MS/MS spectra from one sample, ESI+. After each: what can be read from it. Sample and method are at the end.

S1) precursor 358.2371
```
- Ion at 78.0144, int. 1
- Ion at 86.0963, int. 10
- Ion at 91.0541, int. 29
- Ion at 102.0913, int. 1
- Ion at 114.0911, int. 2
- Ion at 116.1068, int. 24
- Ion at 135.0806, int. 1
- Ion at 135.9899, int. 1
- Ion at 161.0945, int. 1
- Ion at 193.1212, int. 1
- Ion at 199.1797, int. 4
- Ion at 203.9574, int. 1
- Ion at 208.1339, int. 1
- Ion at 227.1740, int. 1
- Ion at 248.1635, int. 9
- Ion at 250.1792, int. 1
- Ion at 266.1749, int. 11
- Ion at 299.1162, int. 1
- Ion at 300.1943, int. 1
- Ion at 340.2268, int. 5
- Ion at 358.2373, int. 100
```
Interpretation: Ion formula C22H32NO3+; adduct and structure open. Class: Benzene and substituted derivatives. (p = 0.99). RT 167 s.
Fragment ions: m/z 86.0963 C5H12N+ | m/z 91.0541 C7H7+ | m/z 102.0913 C5H12NO+ | m/z 114.0911 C6H12NO+ | m/z 116.1068 C6H14NO+ | m/z 248.1635 C15H22NO2+ | m/z 266.1749 C15H24NO3+ loss of C7H8 | m/z 300.1943 C19H26NO2+ loss of C3H6O | m/z 340.2268 C22H30NO2+ loss of H2O | m/z 358.2373 C22H32NO3+ precursor

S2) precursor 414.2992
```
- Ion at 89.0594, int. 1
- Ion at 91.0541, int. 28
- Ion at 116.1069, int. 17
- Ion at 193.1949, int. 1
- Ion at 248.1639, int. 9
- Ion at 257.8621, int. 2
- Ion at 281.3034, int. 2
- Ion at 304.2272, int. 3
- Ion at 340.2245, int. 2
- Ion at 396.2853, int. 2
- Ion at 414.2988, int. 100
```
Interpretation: Ion formula C26H40NO3+; adduct and structure open. (p = 1.00). RT 235 s.
Fragment ions: m/z 91.0541 C7H7+ | m/z 116.1069 C6H14NO+ | m/z 193.1949 C14H25+ | m/z 248.1639 C15H22NO2+ | m/z 304.2272 C19H30NO2+ | m/z 340.2245 C22H30NO2+ loss of C4H10O | m/z 414.2988 C26H40NO3+ precursor

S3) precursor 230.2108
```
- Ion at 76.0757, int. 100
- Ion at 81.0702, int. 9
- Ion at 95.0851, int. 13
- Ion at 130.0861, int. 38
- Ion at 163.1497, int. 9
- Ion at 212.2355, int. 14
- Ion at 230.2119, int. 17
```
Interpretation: Likely formula C13H27NO2 ([M+H]+, ion C13H28NO2+). (p = 0.94). RT 245 s.
Structure candidates for C13H27NO2 [M+H]+, most likely first: N-(2-hydroxypropyl)decanamide, CCCCCCCCCC(=O)NCC(C)O: 0.42 | not listed: 0.58
Fragment ions: m/z 76.0757 C3H10NO+ | m/z 81.0702 C6H9+ | m/z 95.0851 C7H11+ | m/z 130.0861 C6H12NO2+ | m/z 230.2119 C13H28NO2+ precursor

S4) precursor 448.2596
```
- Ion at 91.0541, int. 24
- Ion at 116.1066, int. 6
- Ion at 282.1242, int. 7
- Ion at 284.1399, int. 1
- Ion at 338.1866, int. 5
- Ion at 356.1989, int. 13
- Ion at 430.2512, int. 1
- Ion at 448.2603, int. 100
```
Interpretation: Level 4: C25H38NO4P | [M+H]+. RT 249 s.
Fragment ions: m/z 91.0541 C7H7+ | m/z 116.1066 C6H14NO+ | m/z 282.1242 C14H21NO3P+ | m/z 338.1866 C18H29NO3P+ | m/z 356.1989 C18H31NO4P+ loss of C7H8 | m/z 448.2603 C25H39NO4P+ precursor

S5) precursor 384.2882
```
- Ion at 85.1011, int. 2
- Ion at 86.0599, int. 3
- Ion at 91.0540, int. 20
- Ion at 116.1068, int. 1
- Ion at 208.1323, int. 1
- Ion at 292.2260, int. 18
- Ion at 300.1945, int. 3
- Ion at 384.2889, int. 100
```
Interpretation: Ion formula C25H38NO2+; adduct and structure open. Class: Benzene and substituted derivatives. (p = 1.00). RT 279 s.
Fragment ions: m/z 85.1011 C6H13+ | m/z 86.0599 C4H8NO+ | m/z 91.0540 C7H7+ | m/z 116.1068 C6H14NO+ | m/z 292.2260 C18H30NO2+ loss of C7H8 | m/z 300.1945 C19H26NO2+ loss of C6H12 | m/z 384.2889 C25H38NO2+ precursor

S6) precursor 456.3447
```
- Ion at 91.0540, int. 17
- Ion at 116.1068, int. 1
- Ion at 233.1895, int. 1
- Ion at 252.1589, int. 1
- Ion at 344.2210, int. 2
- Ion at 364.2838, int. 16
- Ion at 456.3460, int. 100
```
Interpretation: Likely formula C29H46NO3 ([M]+, ion C29H46NO3+). (p = 0.92). RT 296 s.
Structure candidates for C29H46NO3 [M]+, most likely first: CC(C)(C)CC(C)(C)c1ccc(OCCOCCOCC[N+](C)(C)Cc2ccccc2)cc1 (in silico): 0.21 | not listed: 0.79
Fragment ions: m/z 91.0540 C7H7+ | m/z 116.1068 C6H14NO+ | m/z 252.1589 C14H22NO3+ | m/z 344.2210 C21H30NO3+ | m/z 364.2838 C22H38NO3+ loss of C7H8 | m/z 456.3460 C29H46NO3+ precursor

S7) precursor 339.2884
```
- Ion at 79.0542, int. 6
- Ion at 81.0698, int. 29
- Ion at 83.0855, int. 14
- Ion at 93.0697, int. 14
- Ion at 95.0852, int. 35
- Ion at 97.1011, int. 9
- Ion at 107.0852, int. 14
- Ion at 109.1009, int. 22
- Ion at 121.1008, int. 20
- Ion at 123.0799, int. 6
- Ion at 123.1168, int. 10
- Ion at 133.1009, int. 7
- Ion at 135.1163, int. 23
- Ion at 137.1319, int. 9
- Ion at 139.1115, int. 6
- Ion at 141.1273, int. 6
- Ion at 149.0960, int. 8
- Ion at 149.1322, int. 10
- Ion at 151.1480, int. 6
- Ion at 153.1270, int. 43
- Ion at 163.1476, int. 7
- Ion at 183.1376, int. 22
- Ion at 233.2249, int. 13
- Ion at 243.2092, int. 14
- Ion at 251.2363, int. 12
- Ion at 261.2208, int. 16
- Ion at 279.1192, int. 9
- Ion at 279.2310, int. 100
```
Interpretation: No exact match. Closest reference: FA 18:2;O ([M+H]+ 297.2424), shifted by +42.0470 (+C3H6). 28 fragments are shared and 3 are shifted. So [M+H]+ of C21H38O3. The formula is firmer than the structure. RT 410 s.
Fragment ions: m/z 79.0542 C6H7+ | m/z 81.0698 C6H9+ | m/z 83.0855 C6H11+ | m/z 93.0697 C7H9+ | m/z 95.0852 C7H11+ | m/z 97.1011 C7H13+ | m/z 107.0852 C8H11+ | m/z 109.1009 C8H13+ | m/z 121.1008 C9H13+ | m/z 123.1168 C9H15+ | m/z 133.1009 C10H13+ | m/z 135.1163 C10H15+ | m/z 137.1319 C10H17+ | m/z 139.1115 C9H15O+ | m/z 141.1273 C9H17O+ | m/z 149.1322 C11H17+ | m/z 151.1480 C11H19+ | m/z 153.1270 C10H17O+ | m/z 163.1476 C12H19+ | m/z 183.1376 C11H19O2+ | m/z 233.2249 C17H29+ | m/z 243.2092 C18H27+ loss of C3H12O3 | m/z 251.2363 C17H31O+ loss of C4H8O2 | m/z 261.2208 C18H29O+ loss of C3H10O2 | m/z 279.2310 C18H31O2+ loss of C3H8O

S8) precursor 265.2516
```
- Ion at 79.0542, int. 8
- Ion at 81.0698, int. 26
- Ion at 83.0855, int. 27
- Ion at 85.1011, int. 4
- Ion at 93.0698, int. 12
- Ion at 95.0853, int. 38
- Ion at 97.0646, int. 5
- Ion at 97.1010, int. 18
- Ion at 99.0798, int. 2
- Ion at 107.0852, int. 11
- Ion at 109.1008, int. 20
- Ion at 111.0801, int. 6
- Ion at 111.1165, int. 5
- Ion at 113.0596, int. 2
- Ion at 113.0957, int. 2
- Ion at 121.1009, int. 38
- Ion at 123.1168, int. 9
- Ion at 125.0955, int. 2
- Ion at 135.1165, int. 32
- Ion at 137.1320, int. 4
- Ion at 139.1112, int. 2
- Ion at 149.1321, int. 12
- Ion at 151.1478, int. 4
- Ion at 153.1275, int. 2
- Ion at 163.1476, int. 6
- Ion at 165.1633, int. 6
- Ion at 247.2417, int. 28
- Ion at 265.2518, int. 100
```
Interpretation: [M+H-H2O]+ of FA 18:1, C18H34O2; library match, given at the level the spectrum supports. (fatty acid). RT 424 s.
Fragment ions: m/z 79.0542 C6H7+ | m/z 81.0698 C6H9+ | m/z 83.0855 C6H11+ | m/z 85.1011 C6H13+ | m/z 93.0698 C7H9+ | m/z 95.0853 C7H11+ | m/z 97.0646 C6H9O+ | m/z 97.1010 C7H13+ | m/z 99.0798 C6H11O+ | m/z 107.0852 C8H11+ | m/z 109.1008 C8H13+ | m/z 111.0801 C7H11O+ | m/z 111.1165 C8H15+ | m/z 121.1009 C9H13+ | m/z 123.1168 C9H15+ | m/z 125.0955 C8H13O+ | m/z 135.1165 C10H15+ | m/z 137.1320 C10H17+ | m/z 139.1112 C9H15O+ | m/z 149.1321 C11H17+ | m/z 151.1478 C11H19+ | m/z 153.1275 C10H17O+ | m/z 163.1476 C12H19+ | m/z 165.1633 C12H21+ | m/z 247.2417 C18H31+ loss of H2O | m/z 265.2518 C18H33O+ precursor

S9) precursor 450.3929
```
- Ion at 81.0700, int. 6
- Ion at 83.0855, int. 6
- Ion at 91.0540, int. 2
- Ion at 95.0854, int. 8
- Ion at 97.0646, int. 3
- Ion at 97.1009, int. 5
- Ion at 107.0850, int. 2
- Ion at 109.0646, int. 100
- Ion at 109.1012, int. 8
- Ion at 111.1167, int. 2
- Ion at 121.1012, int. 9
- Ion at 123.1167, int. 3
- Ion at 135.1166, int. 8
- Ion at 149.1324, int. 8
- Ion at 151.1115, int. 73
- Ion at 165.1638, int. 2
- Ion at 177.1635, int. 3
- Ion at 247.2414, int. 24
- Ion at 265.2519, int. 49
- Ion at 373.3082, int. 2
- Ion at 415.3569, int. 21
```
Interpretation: Likely formula C28H48O3 ([M+NH4]+, ion C28H52NO3+). (p = 0.98). RT 447 s.
Fragment ions: m/z 81.0700 C6H9+ | m/z 83.0855 C6H11+ | m/z 95.0854 C7H11+ | m/z 97.1009 C7H13+ | m/z 109.0646 C7H9O+ | m/z 109.1012 C8H13+ | m/z 121.1012 C9H13+ | m/z 135.1166 C10H15+ | m/z 149.1324 C11H17+ | m/z 151.1115 C10H15O+ | m/z 247.2414 C18H31+ | m/z 265.2519 C18H33O+ | m/z 415.3569 C28H47O2+ loss of H2O + NH3

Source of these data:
Species: Homo sapiens
Mass spectrometer: Q Exactive
Study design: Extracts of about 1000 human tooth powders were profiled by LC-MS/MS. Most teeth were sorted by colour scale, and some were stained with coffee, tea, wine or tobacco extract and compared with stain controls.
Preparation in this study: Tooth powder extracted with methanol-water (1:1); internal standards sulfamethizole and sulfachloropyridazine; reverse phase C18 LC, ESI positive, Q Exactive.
Material: tooth powder
Clinical group: no disease reported
Extract: methanol-water (1:1)
Method: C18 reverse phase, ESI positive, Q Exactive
Project: phase2 1000 teeth
Keywords: Teeth, Stains
